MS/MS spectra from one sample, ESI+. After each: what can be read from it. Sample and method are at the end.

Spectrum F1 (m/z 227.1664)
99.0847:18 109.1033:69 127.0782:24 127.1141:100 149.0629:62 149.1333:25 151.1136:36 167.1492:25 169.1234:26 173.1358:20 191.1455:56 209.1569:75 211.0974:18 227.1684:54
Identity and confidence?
Ion formula C13H23O3+; adduct and structure open. Elutes at 2.9 min.
Fragment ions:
m/z 227.1684 C13H23O3+ (precursor)
m/z 209.1569 C13H21O2+ (H2O lost)
m/z 191.1455 C13H19O+ (2 H2O lost)
m/z 173.1358 C13H17+ (3 H2O lost)
m/z 169.1234 C10H17O2+ (C3H6O lost)
m/z 151.1136 C10H15O+ (C3H8O2 lost)
m/z 149.1333 C11H17+ (C2H6O3 lost)
m/z 127.1141 C8H15O+
m/z 127.0782 C7H11O2+
m/z 109.1033 C8H13+

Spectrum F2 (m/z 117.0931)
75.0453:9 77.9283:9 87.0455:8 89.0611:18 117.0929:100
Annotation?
C6H13O2+; most likely C6H12O2 as [M+H]+. No structure assigned. Class: Fatty Acyls. Elutes at 3.4 min.
Ranked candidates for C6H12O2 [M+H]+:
hexanoate, CCCCCC(=O)O 0.37
4-Methylvaleric acid, CC(C)CCC(=O)O 0.07
2-Methylvaleric Acid, CCCC(C)C(=O)O 0.04
2,2-dimethylbutyric acid, CCC(C)(C)C(=O)O 0.03
2-ethylbutyric acid, CCC(CC)C(=O)O 0.03
other 0.46
Fragment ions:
m/z 117.0929 C6H13O2+ (precursor)
m/z 89.0611 C4H9O2+ (C2H4 lost)
m/z 87.0455 C4H7O2+ (C2H6 lost)
m/z 75.0453 C3H7O2+ (C3H6 lost)

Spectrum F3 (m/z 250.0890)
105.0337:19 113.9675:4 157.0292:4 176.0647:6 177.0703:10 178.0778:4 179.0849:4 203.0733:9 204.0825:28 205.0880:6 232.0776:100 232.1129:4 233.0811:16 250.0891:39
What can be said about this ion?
Ion formula C16H12NO2+; adduct and structure open. May be an in-source fragment. Elutes at 7.3 min.
Fragment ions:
m/z 250.0891 C16H12NO2+ (precursor)
m/z 232.0776 C16H10NO+ (H2O lost)
m/z 204.0825 C15H10N+ (CH2O2 lost)
m/z 177.0703 C14H9+ (C2H3NO2 lost)
m/z 105.0337 C7H5O+

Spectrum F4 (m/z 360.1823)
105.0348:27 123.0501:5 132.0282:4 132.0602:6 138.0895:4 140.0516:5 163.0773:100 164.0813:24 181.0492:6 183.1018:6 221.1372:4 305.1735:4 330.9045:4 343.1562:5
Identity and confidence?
Ion formula C20H26NO5+; adduct and structure open. Elutes at 0.9 min.
Fragment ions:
m/z 343.1562 C20H23O5+ (NH3 lost)
m/z 183.1018 C10H15O3+
m/z 181.0492 C9H9O4+
m/z 163.0773 C10H11O2+
m/z 140.0516 C10H6N+
m/z 105.0348 C7H5O+

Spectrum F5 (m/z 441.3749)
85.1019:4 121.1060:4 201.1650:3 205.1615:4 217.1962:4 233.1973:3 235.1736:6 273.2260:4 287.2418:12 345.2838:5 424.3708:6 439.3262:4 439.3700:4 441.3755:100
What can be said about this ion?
Ion formula C30H49O2+; adduct and structure open. Elutes at 8.2 min.
Fragment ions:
m/z 345.2838 C23H37O2+ (C7H12 lost)
m/z 287.2418 C20H31O+
m/z 273.2260 C19H29O+
m/z 235.1736 C15H23O2+
m/z 217.1962 C16H25+
m/z 205.1615 C14H21O+
m/z 201.1650 C15H21+
m/z 85.1019 C6H13+

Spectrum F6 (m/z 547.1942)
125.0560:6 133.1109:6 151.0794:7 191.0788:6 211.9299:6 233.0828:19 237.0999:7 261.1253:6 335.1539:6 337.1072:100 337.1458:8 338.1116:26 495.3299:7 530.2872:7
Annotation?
Unassigned. Elutes at 3.9 min.

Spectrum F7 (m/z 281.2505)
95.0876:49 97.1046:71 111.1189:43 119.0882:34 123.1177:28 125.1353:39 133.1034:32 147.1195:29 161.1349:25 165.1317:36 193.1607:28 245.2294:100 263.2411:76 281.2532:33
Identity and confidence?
C18H33O2+; most likely C18H32O2 as [M+H]+. No structure assigned. Elutes at 6.1 min.
Fragment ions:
m/z 281.2532 C18H33O2+ (precursor)
m/z 263.2411 C18H31O+ (H2O lost)
m/z 245.2294 C18H29+ (2 H2O lost)
m/z 193.1607 C13H21O+ (C5H12O lost)
m/z 147.1195 C11H15+
m/z 133.1034 C10H13+
m/z 125.1353 C9H17+
m/z 123.1177 C9H15+
m/z 119.0882 C9H11+
m/z 111.1189 C8H15+
m/z 95.0876 C7H11+

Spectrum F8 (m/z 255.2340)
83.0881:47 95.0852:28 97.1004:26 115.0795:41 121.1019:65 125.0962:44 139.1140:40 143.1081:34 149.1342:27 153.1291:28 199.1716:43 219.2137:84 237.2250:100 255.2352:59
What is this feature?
Ion formula C16H31O2+; adduct and structure open. Elutes at 6.2 min.
Ranked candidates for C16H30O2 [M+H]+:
5-hexadecanolide, CCCCCCCCCCCC1CCCC(=O)O1 0.10
7-decyloxepan-2-one, CCCCCCCCCCC1CCCCC(=O)O1 0.04
other 0.86
Fragment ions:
m/z 255.2352 C16H31O2+ (precursor)
m/z 237.2250 C16H29O+ (H2O lost)
m/z 219.2137 C16H27+ (2 H2O lost)
m/z 199.1716 C12H23O2+ (C4H8 lost)
m/z 153.1291 C10H17O+
m/z 143.1081 C8H15O2+
m/z 139.1140 C9H15O+
m/z 125.0962 C8H13O+
m/z 121.1019 C9H13+
m/z 97.1004 C7H13+
m/z 95.0852 C7H11+

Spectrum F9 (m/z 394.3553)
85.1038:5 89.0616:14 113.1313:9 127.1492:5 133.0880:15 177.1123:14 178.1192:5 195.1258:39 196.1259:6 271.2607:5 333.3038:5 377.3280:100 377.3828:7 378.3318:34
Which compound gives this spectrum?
C21H48NO5+; most likely C21H44O5 as [M+NH4]+. No structure assigned. Class: Organooxygen compounds. Elutes at 6.8 min.
Ranked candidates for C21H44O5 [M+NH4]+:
2-[2-[2-(2-tridecoxyethoxy)ethoxy]ethoxy]ethanol, CCCCCCCCCCCCCOCCOCCOCCOCCO 0.24
2-[2-[2-[2-(11-methyldodecoxy)ethoxy]ethoxy]ethoxy]ethanol, CC(C)CCCCCCCCCCOCCOCCOCCOCCO 0.10
CCCCCCCCCC(C)CCOCCOCCOCCOCCO (in silico) 0.03
other 0.63
Fragment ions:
m/z 377.3280 C21H45O5+ (NH3 lost)
m/z 333.3038 C19H41O4+ (C2H7NO lost)
m/z 195.1258 C8H19O5+
m/z 127.1492 C9H19+

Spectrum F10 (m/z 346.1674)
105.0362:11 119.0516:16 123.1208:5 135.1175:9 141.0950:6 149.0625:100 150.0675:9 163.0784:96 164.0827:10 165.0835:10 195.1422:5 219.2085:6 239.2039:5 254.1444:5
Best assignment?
C19H24NO5+; most likely C19H20O5 as [M+NH4]+. No structure assigned. Elutes at 5.7 min.
Ranked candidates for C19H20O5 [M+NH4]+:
2-(2-benzoyloxyethoxy)ethyl 4-methylbenzoate, Cc1ccc(C(=O)OCCOCCOC(=O)c2ccccc2)cc1 0.39
Cc1cccc(C(=O)OCCOCCOC(=O)c2ccccc2)c1 (in silico) 0.04
other 0.57
Fragment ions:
m/z 163.0784 C10H11O2+
m/z 149.0625 C9H9O2+
m/z 135.1175 C10H15+
m/z 119.0516 C8H7O+

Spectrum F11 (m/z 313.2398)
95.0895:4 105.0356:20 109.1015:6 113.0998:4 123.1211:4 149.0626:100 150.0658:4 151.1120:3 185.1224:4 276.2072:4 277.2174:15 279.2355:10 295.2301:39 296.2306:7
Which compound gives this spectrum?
C18H33O4+; most likely C18H32O4 as [M+H]+. No structure assigned. Elutes at 5.2 min.
Fragment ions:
m/z 295.2301 C18H31O3+ (H2O lost)
m/z 277.2174 C18H29O2+ (2 H2O lost)
m/z 149.0626 C9H9O2+
m/z 109.1015 C8H13+
m/z 105.0356 C7H5O+

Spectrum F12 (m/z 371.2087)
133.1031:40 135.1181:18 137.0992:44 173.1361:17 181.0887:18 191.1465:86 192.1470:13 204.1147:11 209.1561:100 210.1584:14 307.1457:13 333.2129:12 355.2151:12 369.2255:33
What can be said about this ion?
Ion formula C19H31O7+; adduct and structure open. Elutes at 3.0 min.
Fragment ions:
m/z 209.1561 C13H21O2+
m/z 191.1465 C13H19O+
m/z 181.0887 C10H13O3+
m/z 135.1181 C10H15+
m/z 133.1031 C10H13+

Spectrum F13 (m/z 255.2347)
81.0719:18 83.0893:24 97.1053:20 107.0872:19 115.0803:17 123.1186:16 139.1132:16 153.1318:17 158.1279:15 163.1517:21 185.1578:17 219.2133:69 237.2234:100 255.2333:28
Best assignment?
Ion formula C16H31O2+; adduct and structure open. Elutes at 7.2 min.
Fragment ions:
m/z 255.2333 C16H31O2+ (precursor)
m/z 237.2234 C16H29O+ (H2O lost)
m/z 219.2133 C16H27+ (2 H2O lost)
m/z 139.1132 C9H15O+
m/z 123.1186 C9H15+
m/z 107.0872 C8H11+
m/z 81.0719 C6H9+

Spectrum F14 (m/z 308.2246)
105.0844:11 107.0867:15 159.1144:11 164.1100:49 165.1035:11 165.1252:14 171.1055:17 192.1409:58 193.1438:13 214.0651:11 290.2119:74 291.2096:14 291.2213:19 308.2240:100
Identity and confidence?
Ion formula C18H30NO3+; adduct and structure open. Elutes at 5.7 min.
Ranked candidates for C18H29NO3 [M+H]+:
O=C(O)CC1(CN2CC3(CCCCC3)CC2=O)CCCCC1 0.19
other 0.81
Fragment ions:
m/z 308.2240 C18H30NO3+ (precursor)
m/z 290.2119 C18H28NO2+ (H2O lost)
m/z 192.1409 C12H18NO+
m/z 164.1100 C10H14NO+
m/z 107.0867 C8H11+

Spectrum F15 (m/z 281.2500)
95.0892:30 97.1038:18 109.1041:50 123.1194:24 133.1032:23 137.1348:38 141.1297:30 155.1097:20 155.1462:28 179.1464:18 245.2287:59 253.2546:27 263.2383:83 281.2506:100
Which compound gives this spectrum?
Ion formula C18H33O2+; adduct and structure open. Elutes at 5.6 min.
Fragment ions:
m/z 281.2506 C18H33O2+ (precursor)
m/z 263.2383 C18H31O+ (H2O lost)
m/z 253.2546 C17H33O+ (CO lost)
m/z 245.2287 C18H29+ (2 H2O lost)
m/z 179.1464 C12H19O+
m/z 155.1097 C9H15O2+
m/z 141.1297 C9H17O+
m/z 137.1348 C10H17+
m/z 133.1032 C10H13+
m/z 123.1194 C9H15+

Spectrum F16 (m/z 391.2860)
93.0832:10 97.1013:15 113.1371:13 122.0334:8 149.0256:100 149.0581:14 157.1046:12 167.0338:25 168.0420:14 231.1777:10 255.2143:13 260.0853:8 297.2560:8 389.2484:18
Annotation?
Ion formula C24H39O4+; adduct and structure open. Class: Benzene and substituted derivatives. Elutes at 8.5 min.
Fragment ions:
m/z 255.2143 C19H27+
m/z 231.1777 C16H23O+
m/z 167.0338 C8H7O4+
m/z 149.0256 C8H5O3+
m/z 97.1013 C7H13+

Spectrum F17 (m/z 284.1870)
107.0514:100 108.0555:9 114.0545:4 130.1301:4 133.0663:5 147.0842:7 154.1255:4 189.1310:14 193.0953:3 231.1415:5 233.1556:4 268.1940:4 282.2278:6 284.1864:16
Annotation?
Ion formula C15H26NO4+; adduct and structure open. Elutes at 3.6 min.
Fragment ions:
m/z 284.1864 C15H26NO4+ (precursor)
m/z 231.1415 C15H19O2+ (2 H2O + NH3 lost)
m/z 189.1310 C13H17O+ (C2H9NO3 lost)
m/z 154.1255 C9H16NO+
m/z 133.0663 C9H9O+
m/z 107.0514 C7H7O+

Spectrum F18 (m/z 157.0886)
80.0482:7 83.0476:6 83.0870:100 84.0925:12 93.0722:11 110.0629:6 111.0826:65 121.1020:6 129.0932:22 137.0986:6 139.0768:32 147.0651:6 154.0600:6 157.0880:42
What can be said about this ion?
Ion formula C8H13O3+; adduct and structure open. Elutes at 2.6 min.
Ranked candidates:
Suberic acid, O=C(O)CCCCCCC(=O)O as [M+H-H2O]+ 0.14
3,3,5-trimethyloxane-2,6-dione, CC1CC(C)(C)C(=O)OC1=O as [M+H]+ 0.07
3,3,5,5-tetramethyloxolane-2,4-dione, CC1(C)OC(=O)C(C)(C)C1=O as [M+H]+ 0.04
other 0.75
Fragment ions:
m/z 157.0880 C8H13O3+ (precursor)
m/z 139.0768 C8H11O2+ (H2O lost)
m/z 129.0932 C7H13O2+ (CO lost)
m/z 111.0826 C7H11O+ (CH2O2 lost)
m/z 93.0722 C7H9+ (CH2O2 + H2O lost)
m/z 83.0870 C6H11+ (C2H2O3 lost)

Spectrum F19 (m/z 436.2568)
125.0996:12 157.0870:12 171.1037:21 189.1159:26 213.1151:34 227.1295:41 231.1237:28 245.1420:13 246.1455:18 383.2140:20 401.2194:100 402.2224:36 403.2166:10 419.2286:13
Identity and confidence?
Ion formula C20H38NO9+; adduct and structure open. Class: Glycerolipids. Elutes at 4.2 min.
Fragment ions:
m/z 419.2286 C20H35O9+ (NH3 lost)
m/z 401.2194 C20H33O8+ (H2O + NH3 lost)
m/z 245.1420 C12H21O5+
m/z 231.1237 C11H19O5+
m/z 227.1295 C12H19O4+
m/z 213.1151 C11H17O4+
m/z 171.1037 C9H15O3+
m/z 157.0870 C8H13O3+

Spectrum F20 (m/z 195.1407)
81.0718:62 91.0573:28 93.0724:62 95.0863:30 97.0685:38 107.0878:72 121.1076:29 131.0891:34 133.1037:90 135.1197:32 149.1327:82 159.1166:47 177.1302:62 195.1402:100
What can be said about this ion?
Ion formula C12H19O2+; adduct and structure open. Elutes at 4.2 min.
Fragment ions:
m/z 195.1402 C12H19O2+ (precursor)
m/z 177.1302 C12H17O+ (H2O lost)
m/z 159.1166 C12H15+ (2 H2O lost)
m/z 149.1327 C11H17+ (CH2O2 lost)
m/z 135.1197 C10H15+ (C2H4O2 lost)
m/z 133.1037 C10H13+ (C2H6O2 lost)
m/z 107.0878 C8H11+ (C4H8O2 lost)
m/z 95.0863 C7H11+
m/z 93.0724 C7H9+
m/z 81.0718 C6H9+

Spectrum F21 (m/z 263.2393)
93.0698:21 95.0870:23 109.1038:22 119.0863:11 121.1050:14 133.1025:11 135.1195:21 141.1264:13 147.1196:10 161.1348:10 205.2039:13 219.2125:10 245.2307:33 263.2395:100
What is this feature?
Ion formula C18H31O+; adduct and structure open. Elutes at 6.2 min.
Fragment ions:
m/z 263.2395 C18H31O+ (precursor)
m/z 245.2307 C18H29+ (H2O lost)
m/z 219.2125 C16H27+ (C2H4O lost)
m/z 161.1348 C12H17+
m/z 147.1196 C11H15+
m/z 135.1195 C10H15+
m/z 133.1025 C10H13+
m/z 119.0863 C9H11+
m/z 109.1038 C8H13+
m/z 95.0870 C7H11+
m/z 93.0698 C7H9+

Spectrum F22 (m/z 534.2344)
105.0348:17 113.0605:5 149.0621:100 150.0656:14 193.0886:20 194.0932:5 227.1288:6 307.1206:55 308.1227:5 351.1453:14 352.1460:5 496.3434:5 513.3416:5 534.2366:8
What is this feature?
C27H36NO10+; most likely C27H32O10 as [M+NH4]+. No structure assigned. Class: Benzene and substituted derivatives. Elutes at 5.8 min.
Ranked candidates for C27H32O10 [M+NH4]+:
O=C(CCCC(=O)OCCOCCOC(=O)c1ccccc1)OCCOCCOC(=O)c1ccccc1 (in silico) 0.20
other 0.80
Fragment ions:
m/z 534.2366 C27H36NO10+ (precursor)
m/z 351.1453 C18H23O7+
m/z 307.1206 C16H19O6+
m/z 227.1288 C12H19O4+
m/z 193.0886 C11H13O3+
m/z 149.0621 C9H9O2+
m/z 113.0605 C6H9O2+
m/z 105.0348 C7H5O+

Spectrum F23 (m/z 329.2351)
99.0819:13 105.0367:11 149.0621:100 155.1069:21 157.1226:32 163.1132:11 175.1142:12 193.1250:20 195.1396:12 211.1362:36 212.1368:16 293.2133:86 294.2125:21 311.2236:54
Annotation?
Ion formula C18H33O5+; adduct and structure open. Elutes at 4.4 min.
Fragment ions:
m/z 311.2236 C18H31O4+ (H2O lost)
m/z 293.2133 C18H29O3+ (2 H2O lost)
m/z 211.1362 C12H19O3+
m/z 195.1396 C12H19O2+
m/z 175.1142 C12H15O+
m/z 163.1132 C11H15O+
m/z 157.1226 C9H17O2+
m/z 155.1069 C9H15O2+
m/z 149.0621 C9H9O2+
m/z 99.0819 C6H11O+

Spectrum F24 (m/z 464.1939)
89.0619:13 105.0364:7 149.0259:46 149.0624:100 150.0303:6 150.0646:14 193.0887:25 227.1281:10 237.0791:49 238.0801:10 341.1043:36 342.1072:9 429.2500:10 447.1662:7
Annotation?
C23H30NO9+; most likely C23H26O9 as [M+NH4]+. No structure assigned. Class: Benzene and substituted derivatives. Elutes at 4.6 min.
Ranked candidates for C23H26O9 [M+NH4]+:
O=C(OCCOCCOC(=O)c1ccccc1C(=O)OCCOCCO)c1ccccc1 (in silico) 0.23
other 0.77
Fragment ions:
m/z 447.1662 C23H27O9+ (NH3 lost)
m/z 237.0791 C12H13O5+
m/z 227.1281 C12H19O4+
m/z 193.0887 C11H13O3+
m/z 149.0624 C9H9O2+
m/z 149.0259 C8H5O3+
m/z 89.0619 C4H9O2+

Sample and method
Organism: Homo sapiens
MS platform: maXis
Preparation in this study: Swab samples, reversed-phase C18 column, positive ion mode LC-MS on a maXis qTOF instrument.
Study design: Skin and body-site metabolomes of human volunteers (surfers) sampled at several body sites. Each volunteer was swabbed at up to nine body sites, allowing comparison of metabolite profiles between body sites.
Material: skin swab, navel
Method: C18 column, positive mode, maXis
Dataset: Surferbiome Morocco
Repository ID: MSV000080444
